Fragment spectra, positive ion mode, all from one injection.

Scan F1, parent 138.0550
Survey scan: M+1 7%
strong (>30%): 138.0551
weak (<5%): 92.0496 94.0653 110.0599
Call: Fragments: 110.0599 C6H8NO+, 94.0653 C6H8N+, 92.0496 C6H6N+. Ion formula C7H8NO2+; adduct and structure open. Likely class: Pyridines and derivatives. RT 42 s. Energy setting: 32.

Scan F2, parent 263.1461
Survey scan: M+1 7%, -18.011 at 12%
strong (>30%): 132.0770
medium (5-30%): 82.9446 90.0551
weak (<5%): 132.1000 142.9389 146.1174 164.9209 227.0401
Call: Fragments: 132.0770 C4H10N3O2+, 90.0551 C3H8NO2+. Ion formula C8H19N6O4+; adduct and structure open. Likely class: Carboxylic acids and derivatives. RT 42 s. Energy setting: 32.

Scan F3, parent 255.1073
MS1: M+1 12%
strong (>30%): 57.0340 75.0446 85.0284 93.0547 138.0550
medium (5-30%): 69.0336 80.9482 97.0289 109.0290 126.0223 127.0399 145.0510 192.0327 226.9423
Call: Main product ions: 127.0399 C6H7O3+, 93.0547 C3H9O3+, 85.0284 C4H5O2+, 75.0446 C3H7O2+, 69.0336 C4H5O+, 57.0340 C3H5O+. Likely formula C9H18O8 ([M+H]+, ion C9H19O8+). RT 43 s. Energy setting: 32.
Candidates for C9H18O8 [M+H]+, with the chance of each: OCC(O)COC1OC(CO)C(O)C(O)C1O (47%); 2-(alpha-galactosyl)glycerol, OCC(CO)OC1OC(CO)C(O)C(O)C1O (23%); 6-(2,3-dihydroxypropoxymethyl)oxane-2,3,4,5-tetrol, OCC(O)COCC1OC(O)C(O)C(O)C1O (4%); other (26%)

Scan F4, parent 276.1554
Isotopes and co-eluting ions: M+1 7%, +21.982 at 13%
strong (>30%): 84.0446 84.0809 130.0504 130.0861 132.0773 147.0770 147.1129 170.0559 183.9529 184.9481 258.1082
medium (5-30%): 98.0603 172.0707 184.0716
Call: Peaks explained: 147.1129 C6H15N2O2+, 130.0861 C6H12NO2+, 130.0504 C5H8NO3+. Likely formula C11H21N3O5 ([M+H]+, ion C11H22N3O5+). Likely class: Carboxylic acids and derivatives. RT 43 s. Energy setting: 32.
Candidates for C11H21N3O5 [M+H]+, with the chance of each: gamma-Glutamyllysine, NCCCCC(NC(=O)CCC(N)C(=O)O)C(=O)O (15%); other (85%)

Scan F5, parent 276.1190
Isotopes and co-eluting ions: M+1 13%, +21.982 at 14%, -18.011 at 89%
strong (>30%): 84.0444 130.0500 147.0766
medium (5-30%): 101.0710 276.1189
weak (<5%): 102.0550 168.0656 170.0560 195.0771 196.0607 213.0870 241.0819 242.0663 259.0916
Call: Fragments: 147.0766 C5H11N2O3+, 130.0500 C5H8NO3+, 101.0710 C4H9N2O+, 84.0444 C4H6NO+. Neutral formula C10H17N3O6 ([M+H]+); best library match gamma-Glutamylglutamine, SMILES NC(=O)CCC(NC(=O)CCC(N)C(=O)O)C(=O)O. The spectrum does not separate it from Glu-Gln (NC(=O)CCC(NC(=O)C(N)CCC(=O)O)C(=O)O). RT 43 s. Energy setting: 32.

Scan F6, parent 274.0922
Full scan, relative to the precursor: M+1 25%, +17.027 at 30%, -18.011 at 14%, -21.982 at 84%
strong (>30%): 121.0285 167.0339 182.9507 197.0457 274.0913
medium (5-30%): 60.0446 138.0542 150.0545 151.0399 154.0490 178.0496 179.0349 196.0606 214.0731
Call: Main product ions: 167.0339 C8H7O4+, 151.0399 C8H7O3+, 121.0285 C7H5O2+. Ion formula C11H16NO7+; adduct and structure open. Likely class: Organooxygen compounds. RT 44 s. Energy setting: 32.
Candidates, with the chance of each: N-acetylneuraminate, CC(=O)NC1C(O)CC(O)(C(=O)O)OC1C(O)C(O)CO as [M+H-2H2O]+ (30%); 5-N-Acetyl-2-deoxy-2,3-didehydro-neuraminic acid, CC(=O)NC1C(O)C=C(C(=O)O)OC1C(O)C(O)CO as [M+H-H2O]+ (18%); CC(=O)NC1C2CC(O)(OC1C(O)C(O)CO)C(=O)O2 as [M+H-H2O]+ (4%); other (48%)

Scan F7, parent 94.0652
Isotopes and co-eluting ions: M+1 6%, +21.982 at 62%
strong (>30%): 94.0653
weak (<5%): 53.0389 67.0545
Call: Peaks explained: 67.0545 C5H7+, 53.0389 C4H5+. Ion formula C6H8N+; adduct and structure open. RT 45 s. Energy setting: 32.

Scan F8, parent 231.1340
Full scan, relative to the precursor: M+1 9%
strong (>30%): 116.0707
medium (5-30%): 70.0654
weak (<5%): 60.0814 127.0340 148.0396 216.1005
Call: Main product ions: 116.0707 C5H10NO2+, 70.0654 C4H8N+. Ion formula C10H19N2O4+; adduct and structure open. RT 45 s. Energy setting: 32.

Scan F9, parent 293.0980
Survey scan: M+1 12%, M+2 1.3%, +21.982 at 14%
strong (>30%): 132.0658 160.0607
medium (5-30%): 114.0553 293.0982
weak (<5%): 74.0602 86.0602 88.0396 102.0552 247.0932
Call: Assigned ions: 160.0607 C6H10NO4+, 132.0658 C5H10NO3+, 114.0553 C5H8NO2+. C10H16N2O8, seen as [M+H]+. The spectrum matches EDTA, O=C(O)CN(CCN(CC(=O)O)CC(=O)O)CC(=O)O (MSI level 2). Belongs to Organic acids and derivatives / Carboxylic acids and derivatives. RT 46 s. Energy setting: 32.

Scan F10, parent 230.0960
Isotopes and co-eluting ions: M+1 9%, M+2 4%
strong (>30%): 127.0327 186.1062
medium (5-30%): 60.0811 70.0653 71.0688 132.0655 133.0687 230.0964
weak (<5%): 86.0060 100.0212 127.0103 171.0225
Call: Fragments: 186.1062 C8H16N3S+, 127.0327 C5H7N2S+, 70.0653 C4H8N+, 60.0811 C3H10N+. Ion formula C9H16N3O2S+; adduct and structure open. Likely class: Carboxylic acids and derivatives. RT 46 s. Energy setting: 32.

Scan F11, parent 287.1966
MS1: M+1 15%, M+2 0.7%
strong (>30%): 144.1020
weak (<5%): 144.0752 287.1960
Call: Ion formula C14H27N2O4+; adduct and structure open. RT 46 s. Energy setting: 32.

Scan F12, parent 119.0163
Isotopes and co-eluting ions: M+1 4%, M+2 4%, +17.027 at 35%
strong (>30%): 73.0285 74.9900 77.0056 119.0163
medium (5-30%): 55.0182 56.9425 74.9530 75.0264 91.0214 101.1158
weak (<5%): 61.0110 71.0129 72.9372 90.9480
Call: Ion formula C4H7O2S+; adduct and structure open. This ion alone may not settle the call. RT 46 s. Energy setting: 32.

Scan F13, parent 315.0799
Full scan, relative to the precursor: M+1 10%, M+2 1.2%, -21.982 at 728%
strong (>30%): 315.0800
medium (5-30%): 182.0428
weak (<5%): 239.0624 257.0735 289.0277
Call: [M+Na]+ of C10H16N2O8: EDTA, O=C(O)CN(CCN(CC(=O)O)CC(=O)O)CC(=O)O. Likely class: Carboxylic acids and derivatives. RT 46 s. Energy setting: 32.
Candidates for C10H16N2O8 [M+Na]+, with the chance of each: EDTA, O=C(O)CN(CCN(CC(=O)O)CC(=O)O)CC(=O)O (97%); other (3%)

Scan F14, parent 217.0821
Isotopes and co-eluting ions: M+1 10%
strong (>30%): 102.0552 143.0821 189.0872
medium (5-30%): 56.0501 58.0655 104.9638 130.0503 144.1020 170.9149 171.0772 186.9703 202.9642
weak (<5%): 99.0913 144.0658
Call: Fragments: 189.0872 C7H13N2O4+, 102.0552 C4H8NO2+. Ion formula C8H13N2O5+; adduct and structure open. Likely class: Carboxylic acids and derivatives. RT 46 s. Energy setting: 32.

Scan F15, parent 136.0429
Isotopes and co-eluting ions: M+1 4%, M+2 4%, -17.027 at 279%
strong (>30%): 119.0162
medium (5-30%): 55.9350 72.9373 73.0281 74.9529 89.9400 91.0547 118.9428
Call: Main product ions: 119.0162 C4H7O2S+, 73.0281 C3H5O2+. Ion formula C4H10NO2S+; adduct and structure open. Likely class: Carboxylic acids and derivatives. RT 47 s. Energy setting: 32.

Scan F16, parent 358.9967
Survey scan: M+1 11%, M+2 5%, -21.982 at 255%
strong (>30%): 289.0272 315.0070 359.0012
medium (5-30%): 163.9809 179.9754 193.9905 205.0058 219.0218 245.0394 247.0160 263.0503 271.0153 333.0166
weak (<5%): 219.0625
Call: Not annotated. RT 48 s. Energy setting: 32.

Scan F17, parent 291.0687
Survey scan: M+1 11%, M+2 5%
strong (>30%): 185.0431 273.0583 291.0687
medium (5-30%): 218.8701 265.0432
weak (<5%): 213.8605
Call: Fragment formulas: 273.0583 C9H14NaO8+, 185.0431 C6H10NaO5+. Ion formula C9H16NaO9+; adduct and structure open. RT 48 s. Energy setting: 32.
Candidates for C9H16O9 [M+Na]+, with the chance of each: 2-(beta-mannosyl)-glyceric acid, O=C(O)C(CO)OC1OC(CO)C(O)C(O)C1O (47%); beta-mannosylglycerate, O=C(OC1OC(CO)C(O)C(O)C1O)C(O)CO (17%); other (36%)

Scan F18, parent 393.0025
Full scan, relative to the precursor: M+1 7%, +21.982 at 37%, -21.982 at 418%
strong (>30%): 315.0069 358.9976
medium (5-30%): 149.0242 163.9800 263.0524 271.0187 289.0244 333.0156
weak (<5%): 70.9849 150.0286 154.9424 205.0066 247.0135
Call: Not annotated. RT 48 s. Energy setting: 32.

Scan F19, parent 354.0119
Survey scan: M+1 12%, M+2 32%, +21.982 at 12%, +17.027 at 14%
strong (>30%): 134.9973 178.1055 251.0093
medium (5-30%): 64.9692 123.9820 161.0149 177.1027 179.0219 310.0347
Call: Unknown. RT 49 s. Energy setting: 32.

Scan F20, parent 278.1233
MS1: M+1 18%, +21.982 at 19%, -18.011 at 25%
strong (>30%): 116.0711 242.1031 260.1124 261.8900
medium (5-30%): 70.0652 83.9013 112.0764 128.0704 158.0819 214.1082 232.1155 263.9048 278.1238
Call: Assigned ions: 260.1124 C11H18NO6+, 242.1031 C11H16NO5+, 214.1082 C10H16NO4+, 158.0819 C7H12NO3+, 128.0704 C6H10NO2+, 116.0711 C5H10NO2+. Likely formula C11H19NO7 ([M+H]+, ion C11H20NO7+). Likely class: Carboxylic acids and derivatives. RT 50 s. Energy setting: 32.
Candidates for C11H19NO7 [M+H]+, with the chance of each: N-(1-Deoxy-1-fructosyl)proline, O=C(O)C1CCCN1CC1(O)OC(CO)C(O)C1O (27%); O=C(O)C1CCCN1CC1(O)OCC(O)C(O)C1O (16%); O=C(OCC1OC(O)C(O)C(O)C1O)C1CCCN1 (4%); O=CC(O)C(O)C(O)C(O)CN1CCCC1C(=O)O (in silico) (4%); other (49%)

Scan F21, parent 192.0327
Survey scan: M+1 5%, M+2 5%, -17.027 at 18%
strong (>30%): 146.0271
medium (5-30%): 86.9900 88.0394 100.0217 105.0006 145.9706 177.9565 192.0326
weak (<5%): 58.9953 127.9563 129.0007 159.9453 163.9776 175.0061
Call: Peaks explained: 146.0271 C5H8NO2S+, 100.0217 C4H6NS+, 88.0394 C3H6NO2+. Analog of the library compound (CC(NC(CS)C(=O)O)C(=O)O); mass difference -2.0157, -H2. (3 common, 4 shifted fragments) Ion C6H10NO4S+, neutral C6H9NO4S. Suggests two fewer hydrogens (one more ring or double bond). The link is tentative. RT 50 s. Energy setting: 32.

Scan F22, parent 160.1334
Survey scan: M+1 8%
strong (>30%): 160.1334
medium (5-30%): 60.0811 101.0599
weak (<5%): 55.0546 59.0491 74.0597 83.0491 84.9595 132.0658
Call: Fragment formulas: 101.0599 C5H9O2+, 83.0491 C5H7O+, 60.0811 C3H10N+, 55.0546 C4H7+. Ion formula C8H18NO2+; adduct and structure open. RT 52 s. Energy setting: 32.

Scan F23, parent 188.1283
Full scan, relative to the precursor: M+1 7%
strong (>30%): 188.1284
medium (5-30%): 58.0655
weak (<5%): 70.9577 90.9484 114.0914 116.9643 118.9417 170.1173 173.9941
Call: Fragments: 170.1173 C9H16NO2+, 114.0914 C6H12NO+, 58.0655 C3H8N+. Ion formula C9H18NO3+; adduct and structure open. RT 52 s. Energy setting: 32.

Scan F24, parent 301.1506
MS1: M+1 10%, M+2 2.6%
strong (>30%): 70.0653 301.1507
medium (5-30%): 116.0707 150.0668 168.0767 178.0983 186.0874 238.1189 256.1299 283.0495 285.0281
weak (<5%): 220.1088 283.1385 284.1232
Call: Fragments: 116.0707 C5H10NO2+, 70.0653 C4H8N+. Likely formula C12H20N4O5 ([M+H]+, ion C12H21N4O5+). Likely class: Carboxylic acids and derivatives. RT 52 s. Energy setting: 32.

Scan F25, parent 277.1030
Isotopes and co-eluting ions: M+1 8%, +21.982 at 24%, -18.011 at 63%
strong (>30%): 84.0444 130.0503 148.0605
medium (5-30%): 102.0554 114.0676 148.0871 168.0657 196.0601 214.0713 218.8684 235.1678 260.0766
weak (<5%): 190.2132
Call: Main product ions: 148.0605 C5H10NO4+, 130.0503 C5H8NO3+. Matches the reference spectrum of .gamma.-Glutamyl-L-glutamic Acid. Formula C10H16N2O7, ion [M+H]+, structure NC(CCC(=O)NC(CCC(=O)O)C(=O)O)C(=O)O. RT 52 s. Energy setting: 32.

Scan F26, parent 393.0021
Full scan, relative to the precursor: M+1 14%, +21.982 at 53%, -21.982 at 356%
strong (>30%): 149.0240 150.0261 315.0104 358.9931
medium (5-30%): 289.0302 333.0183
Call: Unassigned. RT 54 s. Energy setting: 32.

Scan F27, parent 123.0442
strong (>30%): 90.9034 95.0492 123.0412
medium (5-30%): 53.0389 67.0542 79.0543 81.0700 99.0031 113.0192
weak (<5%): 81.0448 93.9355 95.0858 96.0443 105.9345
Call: Assigned ions: 95.0492 C6H7O+, 79.0543 C6H7+. Likely formula C7H6O2 ([M+H]+, ion C7H7O2+). RT 54 s. Energy setting: 32.
Candidates for C7H6O2 [M+H]+, with the chance of each: 4-hydroxybenzaldehyde, O=Cc1ccc(O)cc1 (12%); 3-Hydroxybenzaldehyde, O=Cc1cccc(O)c1 (8%); 2-Hydroxybenzaldehyde, O=Cc1ccccc1O (4%); other (76%)

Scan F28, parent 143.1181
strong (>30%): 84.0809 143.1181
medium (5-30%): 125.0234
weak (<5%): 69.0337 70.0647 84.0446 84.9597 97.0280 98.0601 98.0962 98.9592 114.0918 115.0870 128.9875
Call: Ion formula C7H15N2O+; adduct and structure open. RT 56 s. Energy setting: 32.
Candidates for C7H16N2O2 [M+H-H2O]+, with the chance of each: N-Methyllysine, CNCCCCC(N)C(=O)O (30%); other (70%)

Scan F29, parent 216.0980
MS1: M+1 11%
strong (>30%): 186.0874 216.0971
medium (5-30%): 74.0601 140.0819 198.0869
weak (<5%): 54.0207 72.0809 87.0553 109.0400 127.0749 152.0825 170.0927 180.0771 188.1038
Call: Peaks explained: 198.0869 C8H12N3O3+, 186.0874 C7H12N3O3+, 140.0819 C6H10N3O+. Ion formula C8H14N3O4+; adduct and structure open. RT 57 s. Energy setting: 32.

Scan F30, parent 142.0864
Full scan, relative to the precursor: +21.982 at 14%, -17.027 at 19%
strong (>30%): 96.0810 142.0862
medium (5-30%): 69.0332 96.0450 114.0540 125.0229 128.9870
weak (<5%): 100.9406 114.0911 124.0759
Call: Fragment formulas: 96.0810 C6H10N+, 96.0450 C5H6NO+, 69.0332 C4H5O+. Ion formula C7H12NO2+; adduct and structure open. Likely class: Carboxylic acids and derivatives. RT 58 s. Energy setting: 32.
Candidates for C7H11NO2 [M+H]+, with the chance of each: 6-methyl-2,3,4,5-tetrahydropyridine-2-carboxylic acid, CC1=NC(C(=O)O)CCC1 (14%); 2-azabicyclo[2.2.1]heptane-3-carboxylic acid, O=C(O)C1NC2CCC1C2 (4%); other (82%)

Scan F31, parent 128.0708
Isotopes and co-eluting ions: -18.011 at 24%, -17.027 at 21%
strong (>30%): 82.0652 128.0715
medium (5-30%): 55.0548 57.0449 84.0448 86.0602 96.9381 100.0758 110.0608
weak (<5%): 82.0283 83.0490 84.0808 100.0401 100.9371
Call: Fragments: 110.0608 C6H8NO+, 100.0758 C5H10NO+, 86.0602 C4H8NO+, 84.0448 C4H6NO+, 82.0652 C5H8N+, 55.0548 C4H7+. Ion formula C6H10NO2+; adduct and structure open. Likely class: Carboxylic acids and derivatives. RT 59 s. Energy setting: 32.

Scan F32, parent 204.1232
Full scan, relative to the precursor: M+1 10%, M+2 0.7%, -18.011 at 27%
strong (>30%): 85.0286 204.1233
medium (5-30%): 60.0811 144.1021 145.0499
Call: Fragment formulas: 145.0499 C6H9O4+, 85.0286 C4H5O2+, 60.0811 C3H10N+. Ion formula C9H18NO4+; adduct and structure open. Likely class: Carboxylic acids and derivatives. RT 59 s. Energy setting: 32.

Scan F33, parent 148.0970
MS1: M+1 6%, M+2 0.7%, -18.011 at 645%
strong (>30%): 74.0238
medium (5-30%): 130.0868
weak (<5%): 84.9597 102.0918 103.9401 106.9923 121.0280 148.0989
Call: Peaks explained: 130.0868 C6H12NO2+, 74.0238 C2H4NO2+. Ion formula C6H14NO3+; adduct and structure open. Likely class: Carboxylic acids and derivatives. RT 59 s. Energy setting: 32.

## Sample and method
Organism or sample type: Homo sapiens
MS platform: Thermo Q Exactive HF-X Orbitrap
Study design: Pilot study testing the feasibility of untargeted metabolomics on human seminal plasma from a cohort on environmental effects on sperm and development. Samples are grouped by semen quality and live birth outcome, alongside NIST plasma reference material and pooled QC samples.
Run type: standard
Material: NIST SRM 1950 blood plasma
Run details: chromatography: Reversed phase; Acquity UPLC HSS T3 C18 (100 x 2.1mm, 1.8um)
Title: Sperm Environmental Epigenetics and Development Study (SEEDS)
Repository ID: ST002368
